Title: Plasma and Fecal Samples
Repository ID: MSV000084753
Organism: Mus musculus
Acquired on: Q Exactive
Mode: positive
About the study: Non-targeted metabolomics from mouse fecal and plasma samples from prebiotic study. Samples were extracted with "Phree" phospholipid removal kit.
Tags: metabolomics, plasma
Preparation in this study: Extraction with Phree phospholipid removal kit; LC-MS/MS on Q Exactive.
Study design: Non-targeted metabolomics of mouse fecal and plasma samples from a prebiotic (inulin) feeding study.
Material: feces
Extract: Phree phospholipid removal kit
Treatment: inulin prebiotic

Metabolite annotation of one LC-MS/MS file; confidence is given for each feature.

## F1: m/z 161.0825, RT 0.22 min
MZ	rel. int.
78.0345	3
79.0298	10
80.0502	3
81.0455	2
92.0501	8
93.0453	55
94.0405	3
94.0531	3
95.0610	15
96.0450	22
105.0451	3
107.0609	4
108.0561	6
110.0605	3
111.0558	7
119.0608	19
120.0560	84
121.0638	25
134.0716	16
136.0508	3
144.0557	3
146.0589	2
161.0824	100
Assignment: Ion formula C8H9N4+; adduct and structure open.
Peak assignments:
- 79.0298 C4H3N2+ (loss of C4H6N2)
- 92.0501 C6H6N+ (loss of C2H3N3)
- 93.0453 C5H5N2+ (loss of C3H4N2)
- 95.0610 C5H7N2+ (loss of C3H2N2)
- 107.0609 C6H7N2+ (loss of C2H2N2)
- 108.0561 C5H6N3+ (loss of C3H3N)
- 119.0608 C7H7N2+ (loss of CH2N2)
- 120.0560 C6H6N3+ (loss of C2H3N)
- 121.0638 C6H7N3+•
- 134.0716 C7H8N3+ (loss of HCN)
- 161.0824 precursor

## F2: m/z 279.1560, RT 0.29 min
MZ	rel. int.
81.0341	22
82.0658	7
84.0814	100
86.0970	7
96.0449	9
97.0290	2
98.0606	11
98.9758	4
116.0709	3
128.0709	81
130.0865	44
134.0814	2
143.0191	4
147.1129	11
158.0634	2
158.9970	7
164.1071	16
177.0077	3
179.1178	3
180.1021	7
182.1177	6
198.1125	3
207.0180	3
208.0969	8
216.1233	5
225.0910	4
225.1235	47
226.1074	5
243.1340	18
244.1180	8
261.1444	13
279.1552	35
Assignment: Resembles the [M+H]+ spectrum of fructosyl-lysine (NC(CCCCNCC(=O)C(O)C(O)C(O)CO)C(=O)O, m/z 309.1656); the precursor differs by -CH2O. Ion C11H23N2O6+, neutral C11H22N2O6. Treat the relationship as a lead only.
Peak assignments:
- 81.0341 C5H5O+ (loss of C6H18N2O5)
- 82.0658 C5H8N+ (loss of C6H15NO6)
- 84.0814 C5H10N+ (loss of C6H13NO6)
- 86.0970 C5H12N+ (loss of C6H11NO6)
- 96.0449 C5H6NO+ (loss of C6H17NO5)
- 97.0290 C5H5O2+ (loss of C6H18N2O4)
- 98.0606 C5H8NO+ (loss of C6H15NO5)
- 116.0709 C5H10NO2+ (loss of C6H13NO4)
- 128.0709 C6H10NO2+ (loss of C5H13NO4)
- 130.0865 C6H12NO2+ (loss of C5H11NO4)
- 147.1129 C6H15N2O2+ (loss of C5H8O4)
- 164.1071 C10H14NO+ (loss of CH9NO5)
- 179.1178 C10H15N2O+ (loss of CH8O5)
- 180.1021 C10H14NO2+ (loss of CH9NO4)
- 182.1177 C10H16NO2+ (loss of CH7NO4)
- 198.1125 C10H16NO3+ (loss of CH7NO3)
- 208.0969 C11H14NO3+ (loss of H9NO3)
- 225.1235 C11H17N2O3+ (loss of 3 H2O)
- 243.1340 C11H19N2O4+ (loss of 2 H2O)
- 261.1444 C11H21N2O5+ (loss of H2O)
- 279.1552 precursor

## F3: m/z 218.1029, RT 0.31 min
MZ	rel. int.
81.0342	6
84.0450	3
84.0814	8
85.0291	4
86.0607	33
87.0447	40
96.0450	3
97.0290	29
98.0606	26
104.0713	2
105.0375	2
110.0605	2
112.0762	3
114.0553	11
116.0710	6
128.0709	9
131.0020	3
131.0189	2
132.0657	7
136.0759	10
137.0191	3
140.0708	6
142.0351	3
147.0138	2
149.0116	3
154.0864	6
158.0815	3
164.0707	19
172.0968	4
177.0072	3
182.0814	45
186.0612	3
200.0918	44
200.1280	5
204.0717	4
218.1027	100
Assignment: Ion formula C9H16NO5+; adduct and structure open.
Peak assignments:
- 81.0342 C5H5O+ (loss of C4H11NO4)
- 84.0450 C4H6NO+ (loss of C5H10O4)
- 84.0814 C5H10N+ (loss of C4H6O5)
- 85.0291 C4H5O2+ (loss of C5H11NO3)
- 86.0607 C4H8NO+ (loss of C5H8O4)
- 87.0447 C4H7O2+ (loss of C5H9NO3)
- 96.0450 C5H6NO+ (loss of C4H10O4)
- 97.0290 C5H5O2+ (loss of C4H11NO3)
- 98.0606 C5H8NO+ (loss of C4H8O4)
- 104.0713 C4H10NO2+ (loss of C5H6O3)
- 110.0605 C6H8NO+ (loss of C3H8O4)
- 112.0762 C6H10NO+ (loss of C3H6O4)
- 114.0553 C5H8NO2+ (loss of C4H8O3)
- 116.0710 C5H10NO2+ (loss of C4H6O3)
- 128.0709 C6H10NO2+ (loss of C3H6O3)
- 132.0657 C5H10NO3+ (loss of C4H6O2)
- 136.0759 C8H10NO+ (loss of CH6O4)
- 140.0708 C7H10NO2+ (loss of C2H6O3)
- 154.0864 C8H12NO2+ (loss of CH2O2 + H2O)
- 158.0815 C7H12NO3+ (loss of C2H4O2)
- 164.0707 C9H10NO2+ (loss of 3 H2O)
- 172.0968 C8H14NO3+ (loss of CH2O2)
- 182.0814 C9H12NO3+ (loss of 2 H2O)
- 200.0918 C9H14NO4+ (loss of H2O)
- 218.1027 precursor

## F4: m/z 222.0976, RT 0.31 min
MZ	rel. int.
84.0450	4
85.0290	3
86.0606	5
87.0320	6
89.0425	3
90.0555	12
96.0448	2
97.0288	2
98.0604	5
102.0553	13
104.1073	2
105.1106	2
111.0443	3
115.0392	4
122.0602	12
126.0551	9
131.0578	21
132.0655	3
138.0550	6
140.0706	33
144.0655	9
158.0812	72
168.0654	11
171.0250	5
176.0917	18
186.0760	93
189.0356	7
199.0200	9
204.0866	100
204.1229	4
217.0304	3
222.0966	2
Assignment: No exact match. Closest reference: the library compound, CC(NC(C=O)C(O)C(O)C(O)CO)C(=O)O ([M+H]+ 252.1078), shifted by -30.0106 (-CH2O). That gives C8H15NO6 ([M+H]+). Treat the relationship as a lead only.
Peak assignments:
- 84.0450 C4H6NO+ (loss of C4H10O5)
- 85.0290 C4H5O2+ (loss of C4H11NO4)
- 86.0606 C4H8NO+ (loss of C4H8O5)
- 90.0555 C3H8NO2+ (loss of C5H8O4)
- 97.0288 C5H5O2+ (loss of C3H11NO4)
- 98.0604 C5H8NO+ (loss of C3H8O5)
- 102.0553 C4H8NO2+ (loss of C4H8O4)
- 122.0602 C7H8NO+ (loss of CH8O5)
- 126.0551 C6H8NO2+ (loss of C2H8O4)
- 132.0655 C5H10NO3+ (loss of C3H6O3)
- 138.0550 C7H8NO2+ (loss of CH8O4)
- 140.0706 C7H10NO2+ (loss of CH6O4)
- 144.0655 C6H10NO3+ (loss of C2H6O3)
- 158.0812 C7H12NO3+ (loss of CH2O2 + H2O)
- 168.0654 C8H10NO3+ (loss of 3 H2O)
- 186.0760 C8H12NO4+ (loss of 2 H2O)
- 204.0866 C8H14NO5+ (loss of H2O)
- 222.0966 precursor

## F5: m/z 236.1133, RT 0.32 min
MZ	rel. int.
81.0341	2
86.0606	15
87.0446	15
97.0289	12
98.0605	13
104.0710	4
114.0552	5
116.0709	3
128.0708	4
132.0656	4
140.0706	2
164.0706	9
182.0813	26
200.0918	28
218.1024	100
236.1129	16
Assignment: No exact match. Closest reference: a known compound, CC(CO)NC(C=O)C(O)C(O)C(O)CO ([M+H]+ 238.1285), shifted by -2.0157 (-H2). Likely C9H17NO6, observed as [M+H]+. Reads as two fewer hydrogens (one more ring or double bond). Treat the relationship as a lead only.
Peak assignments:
- 86.0606 C4H8NO+ (loss of C5H10O5)
- 97.0289 C5H5O2+ (loss of C4H13NO4)
- 98.0605 C5H8NO+ (loss of C4H10O5)
- 114.0552 C5H8NO2+ (loss of C4H10O4)
- 116.0709 C5H10NO2+ (loss of C4H8O4)
- 128.0708 C6H10NO2+ (loss of C3H8O4)
- 140.0706 C7H10NO2+ (loss of C2H8O4)
- 164.0706 C9H10NO2+ (loss of H8O4)
- 182.0813 C9H12NO3+ (loss of 3 H2O)
- 200.0918 C9H14NO4+ (loss of 2 H2O)
- 218.1024 C9H16NO5+ (loss of H2O)
- 236.1129 precursor

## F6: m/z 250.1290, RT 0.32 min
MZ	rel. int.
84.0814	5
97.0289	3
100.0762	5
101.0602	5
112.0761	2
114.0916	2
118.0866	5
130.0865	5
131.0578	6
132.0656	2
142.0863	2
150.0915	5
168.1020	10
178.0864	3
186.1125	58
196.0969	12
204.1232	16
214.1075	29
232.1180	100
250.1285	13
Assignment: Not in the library, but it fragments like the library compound (CC(C)CC(NC(C=O)C(O)C(O)C(O)CO)C(=O)O) offset by -44.0262 = -C2H4O. That gives C10H19NO6 ([M+H]+). The formula is firmer than the structure.
Peak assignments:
- 84.0814 C5H10N+ (loss of C5H10O6)
- 97.0289 C5H5O2+ (loss of C5H15NO4)
- 114.0916 C6H12NO+ (loss of C4H8O5)
- 130.0865 C6H12NO2+ (loss of C4H8O4)
- 142.0863 C7H12NO2+ (loss of C3H8O4)
- 150.0915 C9H12NO+ (loss of CH8O5)
- 168.1020 C9H14NO2+ (loss of CH6O4)
- 186.1125 C9H16NO3+ (loss of CH2O2 + H2O)
- 196.0969 C10H14NO3+ (loss of 3 H2O)
- 204.1232 C9H18NO4+ (loss of CH2O2)
- 214.1075 C10H16NO4+ (loss of 2 H2O)
- 232.1180 C10H18NO5+ (loss of H2O)
- 250.1285 precursor

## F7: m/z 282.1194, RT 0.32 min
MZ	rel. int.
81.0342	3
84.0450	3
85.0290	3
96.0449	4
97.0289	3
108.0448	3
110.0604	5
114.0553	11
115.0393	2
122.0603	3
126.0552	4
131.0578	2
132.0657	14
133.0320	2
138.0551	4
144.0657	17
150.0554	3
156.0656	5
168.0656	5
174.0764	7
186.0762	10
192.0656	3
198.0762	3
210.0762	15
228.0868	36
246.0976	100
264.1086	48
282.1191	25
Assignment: C10H20NO8+; most likely C10H19NO8 as [M+H]+. No structure assigned.
Peak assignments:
- 110.0604 C6H8NO+ (loss of C4H12O7)
- 114.0553 C5H8NO2+ (loss of C5H12O6)
- 132.0657 C5H10NO3+ (loss of C5H10O5)
- 138.0551 C7H8NO2+ (loss of C3H12O6)
- 144.0657 C6H10NO3+ (loss of C4H10O5)
- 156.0656 C7H10NO3+ (loss of C3H10O5)
- 168.0656 C8H10NO3+ (loss of C2H10O5)
- 174.0764 C7H12NO4+ (loss of C3H8O4)
- 186.0762 C8H12NO4+ (loss of C2H8O4)
- 210.0762 C10H12NO4+ (loss of H8O4)
- 228.0868 C10H14NO5+ (loss of 3 H2O)
- 246.0976 C10H16NO6+ (loss of 2 H2O)
- 264.1086 C10H18NO7+ (loss of H2O)
- 282.1191 precursor

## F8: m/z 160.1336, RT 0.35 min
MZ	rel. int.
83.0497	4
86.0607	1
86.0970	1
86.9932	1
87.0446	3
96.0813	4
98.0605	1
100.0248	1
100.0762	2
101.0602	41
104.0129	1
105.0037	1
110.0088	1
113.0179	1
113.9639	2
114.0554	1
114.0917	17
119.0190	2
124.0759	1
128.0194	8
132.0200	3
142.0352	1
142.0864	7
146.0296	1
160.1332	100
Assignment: Ion formula C8H18NO2+; adduct and structure open.
Peak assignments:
- 83.0497 C5H7O+ (loss of C3H11NO)
- 87.0446 C4H7O2+ (loss of C4H11N)
- 96.0813 C6H10N+ (loss of C2H8O2)
- 100.0762 C5H10NO+ (loss of C3H8O)
- 101.0602 C5H9O2+ (loss of C3H9N)
- 114.0917 C6H12NO+ (loss of C2H6O)
- 160.1332 precursor

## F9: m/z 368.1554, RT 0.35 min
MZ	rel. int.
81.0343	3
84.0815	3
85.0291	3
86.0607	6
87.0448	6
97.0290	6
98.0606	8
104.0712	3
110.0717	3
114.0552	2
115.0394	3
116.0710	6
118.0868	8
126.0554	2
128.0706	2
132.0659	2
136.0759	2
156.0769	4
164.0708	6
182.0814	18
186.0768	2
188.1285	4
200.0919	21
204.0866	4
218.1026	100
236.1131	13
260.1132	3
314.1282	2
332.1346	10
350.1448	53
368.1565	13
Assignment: Ion formula C14H26NO10+; adduct and structure open.
Peak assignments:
- 86.0607 C4H8NO+
- 87.0448 C4H7O2+
- 97.0290 C5H5O2+
- 98.0606 C5H8NO+
- 116.0710 C5H10NO2+
- 118.0868 C5H12NO2+
- 164.0708 C9H10NO2+
- 182.0814 C9H12NO3+ (loss of C5H14O7)
- 200.0919 C9H14NO4+ (loss of C5H12O6)
- 204.0866 C8H14NO5+ (loss of C6H12O5)
- 218.1026 C9H16NO5+ (loss of C5H10O5)
- 236.1131 C9H18NO6+ (loss of C5H8O4)
- 332.1346 C14H22NO8+ (loss of 2 H2O)
- 350.1448 C14H24NO9+ (loss of H2O)
- 368.1565 precursor

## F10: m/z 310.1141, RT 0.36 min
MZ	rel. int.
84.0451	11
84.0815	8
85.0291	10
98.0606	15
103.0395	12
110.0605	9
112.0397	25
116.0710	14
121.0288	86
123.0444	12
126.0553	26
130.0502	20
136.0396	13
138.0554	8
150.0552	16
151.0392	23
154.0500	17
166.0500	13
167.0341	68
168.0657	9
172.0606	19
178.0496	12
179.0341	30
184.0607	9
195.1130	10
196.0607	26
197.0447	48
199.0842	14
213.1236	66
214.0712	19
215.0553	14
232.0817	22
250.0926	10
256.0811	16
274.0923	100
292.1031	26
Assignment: Neutral formula C11H19NO9 ([M+H]+); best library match N-acetylneuraminate, SMILES CC(=O)NC1C(O)CC(O)(C(=O)O)OC1C(O)C(O)CO. Ambiguous: Aceneuramic acid (CC(=O)NC(C(O)CC(=O)C(=O)O)C(O)C(O)C(O)CO) fits too.
Peak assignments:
- 84.0451 C4H6NO+
- 85.0291 C4H5O2+
- 103.0395 C4H7O3+
- 110.0605 C6H8NO+
- 112.0397 C5H6NO2+ (loss of C6H14O7)
- 121.0288 C7H5O2+ (loss of C4H15NO7)
- 123.0444 C7H7O2+ (loss of C4H13NO7)
- 126.0553 C6H8NO2+ (loss of C5H12O7)
- 130.0502 C5H8NO3+ (loss of C6H12O6)
- 136.0396 C7H6NO2+ (loss of C4H14O7)
- 138.0554 C7H8NO2+ (loss of C4H12O7)
- 150.0552 C8H8NO2+ (loss of C3H12O7)
- 151.0392 C8H7O3+ (loss of C3H13NO6)
- 154.0500 C7H8NO3+ (loss of C4H12O6)
- 166.0500 C8H8NO3+ (loss of C3H12O6)
- 167.0341 C8H7O4+ (loss of C3H13NO5)
- 168.0657 C8H10NO3+ (loss of C3H10O6)
- 172.0606 C7H10NO4+ (loss of C4H10O5)
- 178.0496 C9H8NO3+ (loss of C2H12O6)
- 179.0341 C9H7O4+ (loss of C2H13NO5)
- 184.0607 C8H10NO4+ (loss of C3H10O5)
- 196.0607 C9H10NO4+ (loss of C2H10O5)
- 197.0447 C9H9O5+ (loss of C2H11NO4)
- 214.0712 C9H12NO5+ (loss of C2H8O4)
- 215.0553 C9H11O6+ (loss of C2H9NO3)
- 232.0817 C9H14NO6+ (loss of C2H6O3)
- 250.0926 C9H16NO7+ (loss of C2H4O2)
- 256.0811 C11H14NO6+ (loss of 3 H2O)
- 274.0923 C11H16NO7+ (loss of 2 H2O)
- 292.1031 C11H18NO8+ (loss of H2O)

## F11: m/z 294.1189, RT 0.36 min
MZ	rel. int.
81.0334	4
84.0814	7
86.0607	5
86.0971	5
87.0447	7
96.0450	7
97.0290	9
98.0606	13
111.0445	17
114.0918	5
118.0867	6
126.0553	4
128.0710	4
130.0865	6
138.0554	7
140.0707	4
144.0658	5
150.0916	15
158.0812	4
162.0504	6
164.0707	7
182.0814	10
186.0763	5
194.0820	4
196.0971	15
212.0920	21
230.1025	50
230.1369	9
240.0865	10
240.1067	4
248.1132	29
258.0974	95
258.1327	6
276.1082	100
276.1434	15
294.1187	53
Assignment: C11H20NO8+; most likely C11H19NO8 as [M+H]+. No structure assigned.
Peak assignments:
- 84.0814 C5H10N+
- 86.0607 C4H8NO+
- 86.0971 C5H12N+
- 87.0447 C4H7O2+
- 96.0450 C5H6NO+ (loss of C6H14O7)
- 97.0290 C5H5O2+ (loss of C6H15NO6)
- 98.0606 C5H8NO+ (loss of C6H12O7)
- 111.0445 C6H7O2+ (loss of C5H13NO6)
- 114.0918 C6H12NO+ (loss of C5H8O7)
- 118.0867 C5H12NO2+ (loss of C6H8O6)
- 126.0553 C6H8NO2+ (loss of C5H12O6)
- 130.0865 C6H12NO2+ (loss of C5H8O6)
- 138.0554 C7H8NO2+ (loss of C4H12O6)
- 140.0707 C7H10NO2+ (loss of C4H10O6)
- 144.0658 C6H10NO3+ (loss of C5H10O5)
- 150.0916 C9H12NO+ (loss of C2H8O7)
- 158.0812 C7H12NO3+ (loss of C4H8O5)
- 164.0707 C9H10NO2+ (loss of C2H10O6)
- 182.0814 C9H12NO3+ (loss of C2H8O5)
- 186.0763 C8H12NO4+ (loss of C3H8O4)
- 196.0971 C10H14NO3+ (loss of CH6O5)
- 212.0920 C10H14NO4+ (loss of CH6O4)
- 230.1025 C10H16NO5+ (loss of CH2O2 + H2O)
- 240.0865 C11H14NO5+ (loss of 3 H2O)
- 248.1132 C10H18NO6+ (loss of CH2O2)
- 258.0974 C11H16NO6+ (loss of 2 H2O)
- 276.1082 C11H18NO7+ (loss of H2O)
- 294.1187 precursor
Structure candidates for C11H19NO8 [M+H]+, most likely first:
- CC(C)C(NC(=O)C1OC(O)C(O)C(O)C1O)C(=O)O (in silico) (0.13)
- none of these (0.87)

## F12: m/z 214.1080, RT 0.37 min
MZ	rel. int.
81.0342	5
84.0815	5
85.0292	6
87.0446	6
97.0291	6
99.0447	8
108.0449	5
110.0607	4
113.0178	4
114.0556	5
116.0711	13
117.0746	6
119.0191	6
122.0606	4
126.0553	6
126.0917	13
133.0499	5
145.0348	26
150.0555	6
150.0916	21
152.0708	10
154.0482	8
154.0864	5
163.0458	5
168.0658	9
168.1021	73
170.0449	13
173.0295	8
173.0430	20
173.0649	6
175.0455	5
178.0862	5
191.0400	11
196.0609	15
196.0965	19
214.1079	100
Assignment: C10H16NO4+; most likely C10H15NO4 as [M+H]+. No structure assigned.
Peak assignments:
- 81.0342 C5H5O+ (loss of C5H11NO3)
- 84.0815 C5H10N+ (loss of C5H6O4)
- 85.0292 C4H5O2+ (loss of C6H11NO2)
- 87.0446 C4H7O2+ (loss of C6H9NO2)
- 97.0291 C5H5O2+ (loss of C5H11NO2)
- 99.0447 C5H7O2+ (loss of C5H9NO2)
- 108.0449 C6H6NO+ (loss of C4H10O3)
- 110.0607 C6H8NO+ (loss of C4H8O3)
- 114.0556 C5H8NO2+ (loss of C5H8O2)
- 116.0711 C5H10NO2+ (loss of C5H6O2)
- 122.0606 C7H8NO+ (loss of C3H8O3)
- 126.0553 C6H8NO2+ (loss of C4H8O2)
- 126.0917 C7H12NO+ (loss of C3H4O3)
- 133.0499 C5H9O4+ (loss of C5H7N)
- 150.0555 C8H8NO2+ (loss of C2H8O2)
- 150.0916 C9H12NO+ (loss of CH2O2 + H2O)
- 152.0708 C8H10NO2+ (loss of C2H6O2)
- 154.0864 C8H12NO2+ (loss of C2H4O2)
- 168.0658 C8H10NO3+ (loss of C2H6O)
- 168.1021 C9H14NO2+ (loss of CH2O2)
- 170.0449 C7H8NO4+ (loss of C3H8)
- 178.0862 C10H12NO2+ (loss of 2 H2O)
- 196.0965 C10H14NO3+ (loss of H2O)
- 214.1079 precursor

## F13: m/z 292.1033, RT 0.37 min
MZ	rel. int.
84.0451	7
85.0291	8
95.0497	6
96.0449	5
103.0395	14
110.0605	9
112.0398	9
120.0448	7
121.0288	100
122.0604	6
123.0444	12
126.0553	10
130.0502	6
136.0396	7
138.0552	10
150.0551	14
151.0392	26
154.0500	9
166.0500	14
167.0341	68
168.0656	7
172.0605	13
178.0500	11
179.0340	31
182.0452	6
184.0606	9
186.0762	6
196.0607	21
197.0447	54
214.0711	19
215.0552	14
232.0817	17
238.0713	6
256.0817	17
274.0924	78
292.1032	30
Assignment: Ion formula C11H18NO8+; adduct and structure open. Class: Organooxygen compounds. Possibly an in-source product of F10.
Peak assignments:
- 84.0451 C4H6NO+
- 85.0291 C4H5O2+
- 95.0497 C6H7O+ (loss of C5H11NO7)
- 96.0449 C5H6NO+ (loss of C6H12O7)
- 103.0395 C4H7O3+ (loss of C7H11NO5)
- 110.0605 C6H8NO+ (loss of C5H10O7)
- 112.0398 C5H6NO2+ (loss of C6H12O6)
- 120.0448 C7H6NO+ (loss of C4H12O7)
- 121.0288 C7H5O2+ (loss of C4H13NO6)
- 122.0604 C7H8NO+ (loss of C4H10O7)
- 123.0444 C7H7O2+ (loss of C4H11NO6)
- 126.0553 C6H8NO2+ (loss of C5H10O6)
- 130.0502 C5H8NO3+ (loss of C6H10O5)
- 136.0396 C7H6NO2+ (loss of C4H12O6)
- 138.0552 C7H8NO2+ (loss of C4H10O6)
- 150.0551 C8H8NO2+ (loss of C3H10O6)
- 151.0392 C8H7O3+ (loss of C3H11NO5)
- 154.0500 C7H8NO3+ (loss of C4H10O5)
- 166.0500 C8H8NO3+ (loss of C3H10O5)
- 167.0341 C8H7O4+ (loss of C3H11NO4)
- 168.0656 C8H10NO3+ (loss of C3H8O5)
- 172.0605 C7H10NO4+ (loss of C4H8O4)
- 178.0500 C9H8NO3+ (loss of C2H10O5)
- 179.0340 C9H7O4+ (loss of C2H11NO4)
- 182.0452 C8H8NO4+ (loss of C3H10O4)
- 184.0606 C8H10NO4+ (loss of C3H8O4)
- 186.0762 C8H12NO4+ (loss of C3H6O4)
- 196.0607 C9H10NO4+ (loss of C2H8O4)
- 197.0447 C9H9O5+ (loss of C2H9NO3)
- 214.0711 C9H12NO5+ (loss of C2H6O3)
- 215.0552 C9H11O6+ (loss of C2H7NO2)
- 232.0817 C9H14NO6+ (loss of C2H4O2)
- 238.0713 C11H12NO5+ (loss of 3 H2O)
- 256.0817 C11H14NO6+ (loss of 2 H2O)
- 274.0924 C11H16NO7+ (loss of H2O)
- 292.1032 precursor

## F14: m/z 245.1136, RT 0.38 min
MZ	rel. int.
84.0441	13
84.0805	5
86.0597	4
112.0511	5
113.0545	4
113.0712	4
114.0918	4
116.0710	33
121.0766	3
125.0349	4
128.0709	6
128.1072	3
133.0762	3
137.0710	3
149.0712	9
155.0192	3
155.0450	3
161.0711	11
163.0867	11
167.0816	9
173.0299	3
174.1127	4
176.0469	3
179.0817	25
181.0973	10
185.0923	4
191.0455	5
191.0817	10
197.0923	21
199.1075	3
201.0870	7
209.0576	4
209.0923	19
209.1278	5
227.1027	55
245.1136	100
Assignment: Ion formula C10H17N2O5+; adduct and structure open.
Peak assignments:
- 84.0441 C4H6NO+ (loss of C6H11NO4)
- 84.0805 C5H10N+ (loss of C5H7NO5)
- 86.0597 C4H8NO+ (loss of C6H9NO4)
- 113.0712 C5H9N2O+ (loss of C5H8O4)
- 114.0918 C6H12NO+ (loss of C4H5NO4)
- 116.0710 C5H10NO2+ (loss of C5H7NO3)
- 121.0766 C7H9N2+ (loss of C3H8O5)
- 125.0349 C5H5N2O2+ (loss of C5H12O3)
- 128.0709 C6H10NO2+ (loss of C4H7NO3)
- 128.1072 C7H14NO+ (loss of C3H3NO4)
- 133.0762 C8H9N2+ (loss of C2H8O5)
- 137.0710 C7H9N2O+ (loss of C3H8O4)
- 149.0712 C8H9N2O+ (loss of C2H8O4)
- 155.0450 C6H7N2O3+ (loss of C4H10O2)
- 161.0711 C9H9N2O+ (loss of CH8O4)
- 163.0867 C9H11N2O+ (loss of CH6O4)
- 167.0816 C8H11N2O2+ (loss of C2H6O3)
- 174.1127 C8H16NO3+ (loss of C2HNO2)
- 179.0817 C9H11N2O2+ (loss of CH6O3)
- 181.0973 C9H13N2O2+ (loss of CH2O2 + H2O)
- 185.0923 C8H13N2O3+ (loss of C2H4O2)
- 191.0817 C10H11N2O2+ (loss of 3 H2O)
- 197.0923 C9H13N2O3+ (loss of CH4O2)
- 199.1075 C9H15N2O3+ (loss of CH2O2)
- 201.0870 C8H13N2O4+ (loss of C2H4O)
- 209.0923 C10H13N2O3+ (loss of 2 H2O)
- 227.1027 C10H15N2O4+ (loss of H2O)
- 245.1136 precursor

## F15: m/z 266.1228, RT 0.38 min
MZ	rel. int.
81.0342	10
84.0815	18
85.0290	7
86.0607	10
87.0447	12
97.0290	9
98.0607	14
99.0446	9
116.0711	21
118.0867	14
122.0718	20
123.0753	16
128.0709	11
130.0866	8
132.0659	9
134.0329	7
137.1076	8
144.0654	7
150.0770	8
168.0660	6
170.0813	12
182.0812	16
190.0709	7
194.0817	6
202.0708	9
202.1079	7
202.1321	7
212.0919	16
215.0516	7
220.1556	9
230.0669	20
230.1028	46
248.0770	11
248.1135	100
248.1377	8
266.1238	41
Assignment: C10H20NO7+; most likely C10H19NO7 as [M+H]+. No structure assigned.
Peak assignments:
- 81.0342 C5H5O+ (loss of C5H15NO6)
- 84.0815 C5H10N+ (loss of C5H10O7)
- 85.0290 C4H5O2+ (loss of C6H15NO5)
- 86.0607 C4H8NO+ (loss of C6H12O6)
- 87.0447 C4H7O2+ (loss of C6H13NO5)
- 97.0290 C5H5O2+ (loss of C5H15NO5)
- 98.0607 C5H8NO+ (loss of C5H12O6)
- 99.0446 C5H7O2+ (loss of C5H13NO5)
- 116.0711 C5H10NO2+ (loss of C5H10O5)
- 118.0867 C5H12NO2+ (loss of C5H8O5)
- 128.0709 C6H10NO2+ (loss of C4H10O5)
- 130.0866 C6H12NO2+ (loss of C4H8O5)
- 132.0659 C5H10NO3+ (loss of C5H10O4)
- 144.0654 C6H10NO3+ (loss of C4H10O4)
- 150.0770 C5H12NO4+ (loss of C5H8O3)
- 168.0660 C8H10NO3+ (loss of C2H10O4)
- 170.0813 C8H12NO3+ (loss of C2H8O4)
- 182.0812 C9H12NO3+ (loss of CH8O4)
- 190.0709 C7H12NO5+ (loss of C3H8O2)
- 194.0817 C10H12NO3+ (loss of H8O4)
- 202.0708 C8H12NO5+ (loss of C2H8O2)
- 202.1079 C9H16NO4+ (loss of CH2O2 + H2O)
- 212.0919 C10H14NO4+ (loss of 3 H2O)
- 230.1028 C10H16NO5+ (loss of 2 H2O)
- 248.1135 C10H18NO6+ (loss of H2O)
- 266.1238 precursor
Structure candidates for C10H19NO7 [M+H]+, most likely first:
- 1-[(3-carboxypropyl)amino]-1-deoxy-fructofuranose, O=C(O)CCCNCC1(O)OC(CO)C(O)C1O (0.15)
- O=CC(NCCCC(=O)O)C(O)C(O)C(O)CO (in silico) (0.10)
- CCC(NC(C=O)C(O)C(O)C(O)CO)C(=O)O (0.06)
- O=C(O)CCCNC1C(O)OC(CO)C(O)C1O (0.05)
- O=C(O)CCCNCC(=O)C(O)C(O)C(O)CO (0.04)
- none of these (0.60)

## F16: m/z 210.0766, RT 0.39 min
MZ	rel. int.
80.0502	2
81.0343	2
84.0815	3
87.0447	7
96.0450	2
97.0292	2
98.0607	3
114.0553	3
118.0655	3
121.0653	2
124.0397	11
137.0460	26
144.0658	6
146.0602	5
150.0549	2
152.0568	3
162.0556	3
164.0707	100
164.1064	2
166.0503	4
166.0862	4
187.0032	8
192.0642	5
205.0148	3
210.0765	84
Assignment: Ion formula C10H12NO4+; adduct and structure open.
Peak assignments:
- 87.0447 C4H7O2+ (loss of C6H5NO2)
- 124.0397 C6H6NO2+ (loss of C4H6O2)
- 144.0658 C6H10NO3+ (loss of C4H2O)
- 146.0602 C9H8NO+ (loss of CH2O2 + H2O)
- 164.0707 C9H10NO2+ (loss of CH2O2)
- 210.0765 precursor

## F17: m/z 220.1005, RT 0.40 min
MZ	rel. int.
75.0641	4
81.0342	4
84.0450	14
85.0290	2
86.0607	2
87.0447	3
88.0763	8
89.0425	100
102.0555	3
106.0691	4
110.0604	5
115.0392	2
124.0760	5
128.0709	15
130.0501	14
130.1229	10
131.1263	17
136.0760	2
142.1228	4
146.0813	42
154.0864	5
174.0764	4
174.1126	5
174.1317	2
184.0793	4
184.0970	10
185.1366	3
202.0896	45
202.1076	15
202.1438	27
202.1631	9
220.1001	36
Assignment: Ion formula C9H18NO3S+; adduct and structure open.
Peak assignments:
- 81.0342 C5H5O+ (loss of C4H13NO2S)
- 84.0450 C4H6NO+ (loss of C5H12O2S)
- 88.0763 C4H10NO+ (loss of C5H8O2S)
- 89.0425 C4H9S+ (loss of C5H9NO3)
- 106.0691 C4H12NS+ (loss of C5H6O3)
- 110.0604 C6H8NO+ (loss of C3H10O2S)
- 124.0760 C7H10NO+ (loss of C2H8O2S)
- 128.0709 C6H10NO2+ (loss of C3H8OS)
- 130.0501 C5H8NO3+ (loss of C4H10S)
- 130.1229 C7H16NO+ (loss of C2H2O2S)
- 146.0813 C6H12NO3+ (loss of C3H6S)
- 154.0864 C8H12NO2+ (loss of CH6OS)
- 174.1126 C8H16NO3+ (loss of CH2S)
- 184.0970 C9H14NO3+ (loss of H4S)
- 202.0896 C9H16NO2S+ (loss of H2O)
- 220.1001 precursor

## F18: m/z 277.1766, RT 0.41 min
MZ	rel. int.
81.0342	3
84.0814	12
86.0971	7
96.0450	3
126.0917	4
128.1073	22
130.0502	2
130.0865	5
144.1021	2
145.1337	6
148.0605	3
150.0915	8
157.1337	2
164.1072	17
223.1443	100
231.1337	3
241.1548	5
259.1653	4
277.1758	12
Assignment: C12H25N2O5+; most likely C12H24N2O5 as [M+H]+. No structure assigned. Class: Organooxygen compounds.
Peak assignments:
- 84.0814 C5H10N+ (loss of C7H15NO5)
- 86.0971 C5H12N+ (loss of C7H13NO5)
- 128.1073 C7H14NO+ (loss of C5H11NO4)
- 130.0865 C6H12NO2+ (loss of C6H13NO3)
- 145.1337 C7H17N2O+ (loss of C5H8O4)
- 150.0915 C9H12NO+ (loss of C3H13NO4)
- 164.1072 C10H14NO+ (loss of C2H11NO4)
- 223.1443 C12H19N2O2+ (loss of 3 H2O)
- 241.1548 C12H21N2O3+ (loss of 2 H2O)
- 277.1758 precursor
Structure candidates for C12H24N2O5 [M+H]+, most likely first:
- CC(=O)NCCCCCNCC(=O)C(O)C(O)CO (in silico) (0.15)
- CC(=O)NCCCCCNCC1(O)OCC(O)C1O (in silico) (0.05)
- none of these (0.80)
